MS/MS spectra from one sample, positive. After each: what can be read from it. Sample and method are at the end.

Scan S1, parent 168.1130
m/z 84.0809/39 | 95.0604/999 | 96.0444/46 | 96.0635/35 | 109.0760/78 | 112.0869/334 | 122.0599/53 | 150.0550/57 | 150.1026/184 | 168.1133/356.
[M+H]+ of C8H13N3O; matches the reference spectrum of CCC(=O)NCCc1c[nH]cn1. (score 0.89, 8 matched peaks). Elutes at 0.3 min.
Peak formulas, by exact mass: 168.1133 C8H14N3O+ (precursor) | 150.1026 C8H12N3+ (H2O lost) | 112.0869 C5H10N3+ (*NCCc1c[nH]cn1) | 109.0760 C6H9N2+ (C2H5NO lost) | 96.0444 C5H6NO+ (C3H8N2 lost) | 95.0604 C5H7N2+ (*CCc1c[nH]cn1)

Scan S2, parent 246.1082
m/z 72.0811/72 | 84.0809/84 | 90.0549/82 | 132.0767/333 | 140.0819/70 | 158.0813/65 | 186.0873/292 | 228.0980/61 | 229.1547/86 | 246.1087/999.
Composition C9H16N3O5+; not identified further. Elutes at 0.3 min.
Peak formulas, by exact mass: 246.1087 C9H16N3O5+ (precursor) | 228.0980 C9H14N3O4+ (H2O lost) | 186.0873 C7H12N3O3+ (C2H4O2 lost) | 158.0813 C7H12NO3+ (C2H4N2O2 lost) | 140.0819 C6H10N3O+ | 132.0767 C4H10N3O2+ | 90.0549 C3H8NO2+ | 84.0809 C5H10N+ | 72.0811 C4H10N+

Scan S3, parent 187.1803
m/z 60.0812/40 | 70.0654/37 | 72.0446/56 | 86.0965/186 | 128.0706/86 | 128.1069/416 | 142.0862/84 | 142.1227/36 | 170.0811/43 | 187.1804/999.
Composition C10H23N2O+; not identified further. Elutes at 0.3 min.
Candidates for C10H23N2O [M]+, with the chance of each: 5-acetamidopentyl(trimethyl)azanium, CC(=O)NCCCCC[N+](C)(C)C 24% | something else 76%
Peak formulas, by exact mass: 187.1804 C10H23N2O+ (precursor) | 142.1227 C8H16NO+ (C2H7N lost) | 128.1069 C7H14NO+ (C3H9N lost) | 86.0965 C5H12N+ | 72.0446 C3H6NO+ | 70.0654 C4H8N+ | 60.0812 C3H10N+

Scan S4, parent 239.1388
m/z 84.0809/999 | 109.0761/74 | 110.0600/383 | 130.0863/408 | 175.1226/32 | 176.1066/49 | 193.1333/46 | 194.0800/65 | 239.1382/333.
Likely formula C12H18N2O3 ([M+H]+, ion C12H19N2O3+). Elutes at 0.3 min.
Candidates for C12H18N2O3 [M+H]+, with the chance of each: 2-amino-6-(2-methyl-4-oxopyridin-1-yl)hexanoic acid, Cc1cc(=O)ccn1CCCCC(N)C(=O)O 16% | NC(CCCCNc1ccc(O)cc1)C(=O)O (in silico) 3% | something else 81%
Peak formulas, by exact mass: 239.1382 C12H19N2O3+ (precursor) | 193.1333 C11H17N2O+ (CH2O2 lost) | 176.1066 C11H14NO+ (CH5NO2 lost) | 130.0863 C6H12NO2+ | 110.0600 C6H8NO+ | 109.0761 C6H9N2+ | 84.0809 C5H10N+

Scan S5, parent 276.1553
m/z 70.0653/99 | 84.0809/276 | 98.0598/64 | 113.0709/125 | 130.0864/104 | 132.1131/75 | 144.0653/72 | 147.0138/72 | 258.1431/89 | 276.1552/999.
Tentative composition C11H22N3O5+. Elutes at 0.3 min.
Candidates for C11H21N3O5 [M+H]+, with the chance of each: gamma-Glutamyllysine, NCCCCC(NC(=O)CCC(N)C(=O)O)C(=O)O 4% | lysylglutamic acid, NCCCCC(N)C(=O)NC(CCC(=O)O)C(=O)O 4% | NC(CCCCNC(=O)CCC(N)C(=O)O)C(=O)O 3% | something else 89%
Peak formulas, by exact mass: 276.1552 C11H22N3O5+ (precursor) | 144.0653 C6H10NO3+ | 132.1131 C5H14N3O+ | 130.0864 C6H12NO2+ | 113.0709 C5H9N2O+ | 98.0598 C5H8NO+ | 84.0809 C5H10N+ | 70.0653 C4H8N+

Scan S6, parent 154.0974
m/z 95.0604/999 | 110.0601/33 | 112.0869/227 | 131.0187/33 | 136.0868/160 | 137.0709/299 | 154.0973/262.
N-Acetylhistamine, CC(=O)NCCc1c[nH]cn1; C7H11N3O, [M+H]+. No standard was run. Elutes at 0.3 min.
Candidates for C7H11N3O [M+H]+, with the chance of each: N-Acetylhistamine, CC(=O)NCCc1c[nH]cn1 91% | something else 9%
Peak formulas, by exact mass: 154.0973 C7H12N3O+ (precursor) | 137.0709 C7H9N2O+ (NH3 lost) | 136.0868 C7H10N3+ (H2O lost) | 112.0869 C5H10N3+ (C2H2O lost) | 95.0604 C5H7N2+ (*CCc1c[nH]cn1)

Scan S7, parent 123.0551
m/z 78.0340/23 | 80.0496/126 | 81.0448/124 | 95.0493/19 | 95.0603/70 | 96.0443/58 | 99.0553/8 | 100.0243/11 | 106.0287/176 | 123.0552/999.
Composition C6H7N2O+; not identified further. Elutes at 0.3 min.
Peak formulas, by exact mass: 123.0552 C6H7N2O+ (precursor) | 106.0287 C6H4NO+ (NH3 lost) | 96.0443 C5H6NO+ (HCN lost) | 95.0603 C5H7N2+ (CO lost) | 81.0448 C4H5N2+ (C2H2O lost) | 80.0496 C5H6N+ (HNCO lost) | 78.0340 C5H4N+ (CH3NO lost)

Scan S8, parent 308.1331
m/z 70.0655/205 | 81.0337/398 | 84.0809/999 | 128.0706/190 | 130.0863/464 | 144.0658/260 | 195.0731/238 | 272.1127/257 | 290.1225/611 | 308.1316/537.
No annotation. Elutes at 0.3 min.

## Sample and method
Sample origin: Homo sapiens
MS platform: Q Exactive
Sample metadata: time: visit 2; extract: ethanol-water (9:1); method: C18 reverse phase, positive mode, Q Exactive; material: stool; treatment: baseline (normal sleep)
Project: ONR Primary - Stool
